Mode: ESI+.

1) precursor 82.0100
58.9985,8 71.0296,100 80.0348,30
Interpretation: Unknown. RT = 1.2 min

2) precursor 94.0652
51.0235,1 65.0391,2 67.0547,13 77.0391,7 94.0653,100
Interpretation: Composition C6H8N+; not identified further. Confidence 1.00. RT = 2.0 min.
Annotated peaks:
94.0653 C6H8N+ precursor
77.0391 C6H5+ (NH3 lost)
67.0547 C5H7+ (HCN lost)
65.0391 C5H5+ (CH3N lost)
51.0235 C4H3+ (C2H5N lost)

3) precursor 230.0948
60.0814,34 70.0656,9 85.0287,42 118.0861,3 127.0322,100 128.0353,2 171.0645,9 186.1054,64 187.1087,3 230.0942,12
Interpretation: Level 3: C9H15N3O2S | [M+H]+ | Ergothioneine or isomer | C[N+](C)(C)C(Cc1c[nH]c(=S)[nH]1)C(=O)[O-]. (Organic acids and derivatives > Carboxylic acids and derivatives). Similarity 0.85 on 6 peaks. RT = 1.5 min.
Annotated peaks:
230.0942 C9H16N3O2S+ precursor
186.1054 C8H16N3S+ (CO2 lost)
127.0322 C5H7N2S+
60.0814 C3H10N+

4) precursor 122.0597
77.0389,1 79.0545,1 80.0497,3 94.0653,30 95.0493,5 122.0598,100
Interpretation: Composition C7H8NO+; not identified further. Confidence 1.00. RT = 1.8 min.
Annotated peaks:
122.0598 C7H8NO+ precursor
95.0493 C6H7O+ (HCN lost)
94.0653 C6H8N+ (CO lost)
80.0497 C5H6N+ (C2H2O lost)
79.0545 C6H7+ (HNCO lost)

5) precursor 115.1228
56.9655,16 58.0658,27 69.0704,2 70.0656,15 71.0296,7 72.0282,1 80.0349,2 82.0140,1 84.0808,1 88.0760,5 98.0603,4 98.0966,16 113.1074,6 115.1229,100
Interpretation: Composition C6H15N2+; not identified further. Confidence 1.00. RT = 1.3 min.
Annotated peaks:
115.1229 C6H15N2+ precursor
98.0966 C6H12N+ (NH3 lost)
70.0656 C4H8N+ (C2H7N lost)
69.0704 C5H9+ (CH6N2 lost)
58.0658 C3H8N+ (C3H7N lost)

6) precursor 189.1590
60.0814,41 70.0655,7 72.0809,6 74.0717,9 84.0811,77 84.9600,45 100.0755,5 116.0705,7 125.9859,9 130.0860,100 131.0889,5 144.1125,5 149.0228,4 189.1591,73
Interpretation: Composition C9H21N2O2+; not identified further. Likely class: Carboxylic acids and derivatives. Confidence 1.00. RT = 1.2 min.
Annotated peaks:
189.1591 C9H21N2O2+ precursor
130.0860 C6H12NO2+ (C3H9N lost)
116.0705 C5H10NO2+ (C4H11N lost)
100.0755 C5H10NO+ (C4H11NO lost)
84.0811 C5H10N+
72.0809 C4H10N+
70.0655 C4H8N+
60.0814 C3H10N+

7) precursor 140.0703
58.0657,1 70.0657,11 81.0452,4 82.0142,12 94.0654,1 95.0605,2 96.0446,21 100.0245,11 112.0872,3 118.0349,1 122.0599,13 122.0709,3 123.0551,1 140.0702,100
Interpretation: Composition C7H10NO2+; not identified further. Confidence 1.00. RT = 1.4 min.
Annotated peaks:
140.0702 C7H10NO2+ precursor
122.0599 C7H8NO+ (H2O lost)
96.0446 C5H6NO+ (C2H4O lost)
94.0654 C6H8N+ (CH2O2 lost)
70.0657 C4H8N+ (C3H2O2 lost)
Candidates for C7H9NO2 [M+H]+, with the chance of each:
1-(2-hydroxyethyl)pyridin-4-one, O=c1ccn(CCO)cc1 (16%)
not listed (84%)

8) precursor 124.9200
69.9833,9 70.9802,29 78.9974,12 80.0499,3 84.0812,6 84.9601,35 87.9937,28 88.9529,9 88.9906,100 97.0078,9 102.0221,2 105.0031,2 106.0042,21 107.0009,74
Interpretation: Not annotated. RT = 1.3 min

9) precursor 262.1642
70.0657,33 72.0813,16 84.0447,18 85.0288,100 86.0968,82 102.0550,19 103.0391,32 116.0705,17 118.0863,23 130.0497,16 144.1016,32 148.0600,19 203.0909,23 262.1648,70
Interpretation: CAR 5:0;O, C12H23NO5, [M+H]+; acylcarnitine by its class-specific fragments. RT = 1.7 min.
Annotated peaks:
262.1648 C12H24NO5+ precursor
203.0909 C9H15O5+ (C3H9N lost)
148.0600 C5H10NO4+
144.1016 C7H14NO2+
130.0497 C5H8NO3+
118.0863 C5H12NO2+
116.0705 C5H10NO2+
103.0391 C4H7O3+
102.0550 C4H8NO2+
86.0968 C5H12N+
85.0288 C4H5O2+
84.0447 C4H6NO+
72.0813 C4H10N+
70.0657 C4H8N+

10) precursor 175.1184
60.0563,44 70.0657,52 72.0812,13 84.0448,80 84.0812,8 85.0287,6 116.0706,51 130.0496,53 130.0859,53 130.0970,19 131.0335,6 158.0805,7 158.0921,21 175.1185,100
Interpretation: Composition C6H15N4O2+; not identified further. Confidence 1.00. RT = 1.7 min.
Annotated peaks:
175.1185 C6H15N4O2+ precursor
158.0921 C6H12N3O2+ (NH3 lost)
130.0970 C5H12N3O+ (CH3NO lost)
116.0706 C5H10NO2+ (CH5N3 lost)
85.0287 C4H5O2+ (C2H10N4 lost)
84.0812 C5H10N+ (CH5N3O2 lost)
84.0448 C4H6NO+ (C2H9N3O lost)
72.0812 C4H10N+
70.0657 C4H8N+

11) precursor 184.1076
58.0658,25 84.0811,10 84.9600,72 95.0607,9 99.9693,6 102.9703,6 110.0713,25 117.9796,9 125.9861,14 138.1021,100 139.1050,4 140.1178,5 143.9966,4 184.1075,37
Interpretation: C8H14N3O2+; most likely C8H13N3O2 as [M+H]+. No structure assigned. Likely class: Carboxylic acids and derivatives. Confidence 0.94. RT = 1.2 min.
Annotated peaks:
184.1075 C8H14N3O2+ precursor
140.1178 C7H14N3+ (CO2 lost)
138.1021 C7H12N3+ (CH2O2 lost)
110.0713 C5H8N3+ (C3H6O2 lost)
95.0607 C5H7N2+ (C3H7NO2 lost)
84.0811 C5H10N+
58.0658 C3H8N+
Candidates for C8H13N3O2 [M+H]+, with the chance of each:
2-[2-(1H-imidazol-5-yl)ethylamino]propanoic acid, CC(NCCc1cnc[nH]1)C(=O)O (25%)
2-(dimethylamino)-3-(1H-imidazol-5-yl)propanoic acid, CN(C)C(Cc1cnc[nH]1)C(=O)O (7%)
not listed (68%)

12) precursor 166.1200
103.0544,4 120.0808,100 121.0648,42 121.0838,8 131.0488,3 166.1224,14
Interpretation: Composition C10H16NO+; not identified further. Confidence 0.92. RT = 1.7 min.
Annotated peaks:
166.1224 C10H16NO+ precursor
121.0648 C8H9O+ (C2H7N lost)
120.0808 C8H10N+ (C2H6O lost)

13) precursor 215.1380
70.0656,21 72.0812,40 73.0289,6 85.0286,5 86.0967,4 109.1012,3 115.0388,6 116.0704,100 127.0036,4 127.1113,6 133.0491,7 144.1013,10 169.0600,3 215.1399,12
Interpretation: Tentative: Valylproline (C10H18N2O3, [M+H]+), CC(C)C(N)C(=O)N1CCCC1C(=O)O, or a close isomer. Compound class: Carboxylic acids and derivatives. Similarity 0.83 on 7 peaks. RT = 1.9 min.
Annotated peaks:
215.1399 C10H19N2O3+ precursor
116.0704 C5H10NO2+ (C5H9NO lost)
86.0967 C5H12N+
72.0812 C4H10N+
70.0656 C4H8N+

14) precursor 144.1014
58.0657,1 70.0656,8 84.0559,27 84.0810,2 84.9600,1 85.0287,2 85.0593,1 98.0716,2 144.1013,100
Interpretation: Composition C7H14NO2+; not identified further. Confidence 0.96. RT = 1.5 min.
Annotated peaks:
144.1013 C7H14NO2+ precursor
85.0287 C4H5O2+ (C3H9N lost)
84.0810 C5H10N+ (C2H4O2 lost)
70.0656 C4H8N+ (C3H6O2 lost)

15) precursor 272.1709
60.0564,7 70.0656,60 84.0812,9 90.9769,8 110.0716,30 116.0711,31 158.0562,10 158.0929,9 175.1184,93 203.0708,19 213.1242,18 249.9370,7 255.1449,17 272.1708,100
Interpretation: C11H21N5O3, [M+H]+: Prolylarginine or an isomer (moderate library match). N=C(N)NCCCC(NC(=O)C1CCCN1)C(=O)O. Belongs to Organic acids and derivatives / Carboxylic acids and derivatives. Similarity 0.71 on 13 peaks. RT = 1.3 min.
Annotated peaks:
272.1708 C11H22N5O3+ precursor
255.1449 C11H19N4O3+ (NH3 lost)
175.1184 C6H15N4O2+ (C5H7NO lost)
158.0929 C6H12N3O2+
116.0711 C5H10NO2+
110.0716 C5H8N3+
84.0812 C5H10N+
70.0656 C4H8N+

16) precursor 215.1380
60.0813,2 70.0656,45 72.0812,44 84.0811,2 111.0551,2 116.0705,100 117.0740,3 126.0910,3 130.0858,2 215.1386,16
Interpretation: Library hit: Valylproline; C10H18N2O3; [M+H]+; CC(C)C(N)C(=O)N1CCCC1C(=O)O. Compound class: Organic acids and derivatives / Carboxylic acids and derivatives. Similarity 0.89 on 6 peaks. RT = 1.5 min.
Annotated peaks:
215.1386 C10H19N2O3+ precursor
130.0858 C6H12NO2+ (C4H7NO lost)
116.0705 C5H10NO2+ from *N1CCCC1C(=O)O
84.0811 C5H10N+
72.0812 C4H10N+ valine immonium
70.0656 C4H8N+ pyrrolinium (proline/pyrrolidine immonium)

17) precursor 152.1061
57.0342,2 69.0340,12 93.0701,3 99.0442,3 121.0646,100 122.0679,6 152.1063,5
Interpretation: Composition C9H14NO+; not identified further. Confidence 0.99. RT = 1.5 min.
Annotated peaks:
152.1063 C9H14NO+ precursor
121.0646 C8H9O+ (CH5N lost)
69.0340 C4H5O+ (C5H9N lost)

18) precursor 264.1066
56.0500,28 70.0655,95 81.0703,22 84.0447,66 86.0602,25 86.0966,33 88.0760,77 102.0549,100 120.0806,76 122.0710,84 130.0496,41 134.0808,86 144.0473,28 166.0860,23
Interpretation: C10H18NO7+; most likely C10H17NO7 as [M+H]+. No structure assigned. Likely class: Carboxylic acids and derivatives. Confidence 0.98. RT = 2.0 min.
Annotated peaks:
166.0860 C9H12NO2+ (CH6O5 lost)
134.0808 C5H12NO3+
130.0496 C5H8NO3+
120.0806 C8H10N+
102.0549 C4H8NO2+
88.0760 C4H10NO+
86.0966 C5H12N+
86.0602 C4H8NO+
84.0447 C4H6NO+
81.0703 C6H9+
70.0655 C4H8N+
56.0500 C3H6N+

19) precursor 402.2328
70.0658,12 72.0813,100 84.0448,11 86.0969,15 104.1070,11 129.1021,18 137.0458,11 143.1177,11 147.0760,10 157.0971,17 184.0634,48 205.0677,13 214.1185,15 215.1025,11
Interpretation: C17H32N5O6+; most likely C17H31N5O6 as [M+H]+. No structure assigned. Confidence 0.93. RT = 1.7 min.
Annotated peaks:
215.1025 C9H15N2O4+
214.1185 C9H16N3O3+
184.0634 C11H8N2O+•
157.0971 C7H13N2O2+
147.0760 C5H11N2O3+
143.1177 C7H15N2O+
137.0458 C5H5N4O+
129.1021 C6H13N2O+
104.1070 C5H14NO+
86.0969 C5H12N+
84.0448 C4H6NO+
72.0813 C4H10N+
70.0658 C4H8N+

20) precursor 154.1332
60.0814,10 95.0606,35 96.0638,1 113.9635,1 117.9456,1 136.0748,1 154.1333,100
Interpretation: Composition C8H16N3+; not identified further. Confidence 1.00. RT = 1.4 min.
Annotated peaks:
154.1333 C8H16N3+ precursor
95.0606 C5H7N2+ (C3H9N lost)
60.0814 C3H10N+ (C5H6N2 lost)
Candidates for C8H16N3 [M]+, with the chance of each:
2-(1H-imidazol-5-yl)ethyl-trimethylazanium, C[N+](C)(C)CCc1cnc[nH]1 (48%)
not listed (52%)

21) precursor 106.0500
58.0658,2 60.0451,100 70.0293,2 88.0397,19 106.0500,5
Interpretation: Best structure, with high confidence: SERINE, NC(CO)C(=O)O (C3H7NO3, [M+H]+). Likely class: Carboxylic acids and derivatives. Confidence 0.92. RT = 1.6 min.
Annotated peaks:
106.0500 C3H8NO3+ precursor
88.0397 C3H6NO2+ (H2O lost)
60.0451 C2H6NO+ (CH2O2 lost)
Candidates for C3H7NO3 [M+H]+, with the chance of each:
SERINE, NC(CO)C(=O)O (92%)
not listed (8%)

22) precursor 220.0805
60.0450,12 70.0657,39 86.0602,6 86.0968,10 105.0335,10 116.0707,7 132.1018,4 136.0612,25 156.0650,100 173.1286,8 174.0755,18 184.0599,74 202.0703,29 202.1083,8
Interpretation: C8H14NO6+; most likely C8H13NO6 as [M+H]+. No structure assigned. Likely class: Carboxylic acids and derivatives. Confidence 0.95. RT = 2.1 min.
Annotated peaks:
202.0703 C8H12NO5+ (H2O lost)
184.0599 C8H10NO4+ (2 H2O lost)
174.0755 C7H12NO4+ (CH2O2 lost)
156.0650 C7H10NO3+ (CH2O2 + H2O lost)
136.0612 C4H10NO4+ (C4H4O2 lost)
132.1018 C6H14NO2+ (C2O4 lost)
116.0707 C5H10NO2+
105.0335 C7H5O+
86.0968 C5H12N+
86.0602 C4H8NO+
70.0657 C4H8N+
60.0450 C2H6NO+

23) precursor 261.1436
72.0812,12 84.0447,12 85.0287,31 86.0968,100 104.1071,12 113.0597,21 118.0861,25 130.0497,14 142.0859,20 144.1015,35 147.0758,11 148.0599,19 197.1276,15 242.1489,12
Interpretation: C11H21N2O5+; most likely C11H20N2O5 as [M+H]+. No structure assigned. Likely class: Carboxylic acids and derivatives. Confidence 0.95. RT = 1.8 min.
Annotated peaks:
197.1276 C10H17N2O2+ (CH2O2 + H2O lost)
148.0599 C5H10NO4+
147.0758 C5H11N2O3+
144.1015 C7H14NO2+
142.0859 C7H12NO2+
130.0497 C5H8NO3+
118.0861 C5H12NO2+
113.0597 C6H9O2+
104.1071 C5H14NO+
86.0968 C5H12N+
85.0287 C4H5O2+
84.0447 C4H6NO+
72.0812 C4H10N+

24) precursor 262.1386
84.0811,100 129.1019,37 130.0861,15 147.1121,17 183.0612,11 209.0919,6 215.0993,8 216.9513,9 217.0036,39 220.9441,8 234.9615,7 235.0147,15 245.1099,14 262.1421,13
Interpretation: C10H20N3O5+; most likely C10H19N3O5 as [M+H]+. No structure assigned. Likely class: Carboxylic acids and derivatives. Confidence 0.98. RT = 1.2 min.
Annotated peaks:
262.1421 C10H20N3O5+ precursor
209.0919 C10H13N2O3+ (2 H2O + NH3 lost)
147.1121 C6H15N2O2+
130.0861 C6H12NO2+
129.1019 C6H13N2O+
84.0811 C5H10N+
Candidates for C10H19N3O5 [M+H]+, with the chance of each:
H-Lys-Asp-OH, NCCCCC(N)C(=O)NC(CC(=O)O)C(=O)O (31%)
Alpha-Aspartyl-lysine, NCCCCC(NC(=O)C(N)CC(=O)O)C(=O)O (18%)
Aspartylysine, NCCCCC(NC(=O)CC(N)C(=O)O)C(=O)O (7%)
not listed (44%)

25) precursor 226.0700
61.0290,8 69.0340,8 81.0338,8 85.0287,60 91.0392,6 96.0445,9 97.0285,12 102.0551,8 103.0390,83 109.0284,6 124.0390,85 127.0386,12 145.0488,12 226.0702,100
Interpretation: Composition C10H12NO5+; not identified further. Confidence 0.98. RT = 1.7 min.
Annotated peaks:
226.0702 C10H12NO5+ precursor
145.0488 C6H9O4+ (C4H3NO lost)
127.0386 C6H7O3+ (C4H5NO2 lost)
124.0390 C6H6NO2+
109.0284 C6H5O2+
103.0390 C4H7O3+
102.0551 C4H8NO2+
97.0285 C5H5O2+
96.0445 C5H6NO+
91.0392 C3H7O3+
85.0287 C4H5O2+
81.0338 C5H5O+
69.0340 C4H5O+
61.0290 C2H5O2+

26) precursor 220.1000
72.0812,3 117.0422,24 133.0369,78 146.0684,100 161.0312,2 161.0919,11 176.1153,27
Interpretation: Unassigned. RT = 1.3 min

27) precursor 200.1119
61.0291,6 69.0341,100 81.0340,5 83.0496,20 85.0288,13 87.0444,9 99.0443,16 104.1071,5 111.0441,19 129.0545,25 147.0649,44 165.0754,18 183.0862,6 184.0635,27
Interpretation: [M+NH4]+ of C6H14O6. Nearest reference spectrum Mannitol, OCC(O)C(O)C(O)C(O)CO; the fit is partial, so an isomer is as likely. Belongs to Organic oxygen compounds / Organooxygen compounds. RT = 1.7 min.
Annotated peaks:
183.0862 C6H15O6+ (NH3 lost)
165.0754 C6H13O5+ (H2O + NH3 lost)
147.0649 C6H11O4+ (2 H2O + NH3 lost)
129.0545 C6H9O3+ (H9NO3 lost)
111.0441 C6H7O2+ (H11NO4 lost)
99.0443 C5H7O2+
87.0444 C4H7O2+
85.0288 C4H5O2+
83.0496 C5H7O+
81.0340 C5H5O+
69.0341 C4H5O+
61.0291 C2H5O2+

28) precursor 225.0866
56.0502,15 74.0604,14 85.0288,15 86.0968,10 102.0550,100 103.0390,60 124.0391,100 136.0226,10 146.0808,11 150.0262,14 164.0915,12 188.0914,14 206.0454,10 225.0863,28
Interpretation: Composition C10H13N2O4+; not identified further. Likely class: Carboxylic acids and derivatives. Confidence 1.00. RT = 1.6 min.
Annotated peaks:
225.0863 C10H13N2O4+ precursor
124.0391 C6H6NO2+
103.0390 C4H7O3+
102.0550 C4H8NO2+
85.0288 C4H5O2+
74.0604 C3H8NO+
56.0502 C3H6N+

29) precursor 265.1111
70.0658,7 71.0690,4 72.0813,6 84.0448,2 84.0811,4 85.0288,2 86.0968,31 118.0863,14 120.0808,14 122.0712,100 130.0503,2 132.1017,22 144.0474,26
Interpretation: Composition C12H17N4OS+; not identified further. Likely class: Diazines. Confidence 1.00. RT = 1.7 min.
Annotated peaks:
144.0474 C6H10NOS+
122.0712 C6H8N3+
120.0808 C8H10N+
86.0968 C5H12N+
84.0811 C5H10N+
72.0813 C4H10N+
70.0658 C4H8N+

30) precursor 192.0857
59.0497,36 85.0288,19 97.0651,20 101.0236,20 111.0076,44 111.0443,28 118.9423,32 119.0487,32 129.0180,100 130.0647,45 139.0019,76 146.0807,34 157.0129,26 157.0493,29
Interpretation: Composition C7H14NO5+; not identified further. Confidence 1.00. RT = 2.0 min.
Annotated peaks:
157.0493 C7H9O4+ (H2O + NH3 lost)
129.0180 C5H5O4+ (C2H9NO lost)
111.0443 C6H7O2+ (CH7NO3 lost)
111.0076 C5H3O3+ (C2H11NO2 lost)
101.0236 C4H5O3+ (C3H9NO2 lost)
97.0651 C6H9O+ (CH5NO4 lost)
85.0288 C4H5O2+
59.0497 C3H7O+

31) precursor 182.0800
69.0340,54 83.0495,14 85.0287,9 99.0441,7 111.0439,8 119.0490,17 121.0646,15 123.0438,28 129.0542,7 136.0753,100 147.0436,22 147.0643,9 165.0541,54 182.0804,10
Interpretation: Formula C9H11NO3, ion [M+H]+. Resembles Tyrosine (NC(Cc1ccc(O)cc1)C(=O)O) but not peak for peak; possibly an isomer. (Organic acids and derivatives > Carboxylic acids and derivatives). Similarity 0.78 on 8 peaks. RT = 1.6 min.
Annotated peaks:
182.0804 C9H12NO3+ precursor
165.0541 C9H9O3+ (NH3 lost)
147.0436 C9H7O2+ (H2O + NH3 lost)
136.0753 C8H10NO+ (CH2O2 lost)
123.0438 C7H7O2+ (C2H5NO lost)
121.0646 C8H9O+ (CH3NO2 lost)
119.0490 C8H7O+ (CH5NO2 lost)

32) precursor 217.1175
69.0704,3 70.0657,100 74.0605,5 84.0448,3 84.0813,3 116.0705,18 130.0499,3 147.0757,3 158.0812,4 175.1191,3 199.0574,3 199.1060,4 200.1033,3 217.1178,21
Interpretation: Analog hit: H-Pro-Val-OH | CC(C)C(NC(=O)C1CCCN1)C(=O)O | [M+H]+ | delta +1.9793 | +O -CH2. 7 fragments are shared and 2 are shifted. Ion C9H17N2O4+, neutral C9H16N2O4. Treat the relationship as a lead only. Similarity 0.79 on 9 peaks. RT = 1.4 min.
Annotated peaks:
217.1178 C9H17N2O4+ precursor
116.0705 C5H10NO2+
84.0813 C5H10N+
84.0448 C4H6NO+
74.0605 C3H8NO+
70.0657 C4H8N+
69.0704 C5H9+

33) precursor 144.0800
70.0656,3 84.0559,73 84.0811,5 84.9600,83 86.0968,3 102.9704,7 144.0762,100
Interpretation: No annotation. RT = 1.3 min

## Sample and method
Organisms in the study include: Bacteria, Fungi
Instrument: Q Exactive Plus
This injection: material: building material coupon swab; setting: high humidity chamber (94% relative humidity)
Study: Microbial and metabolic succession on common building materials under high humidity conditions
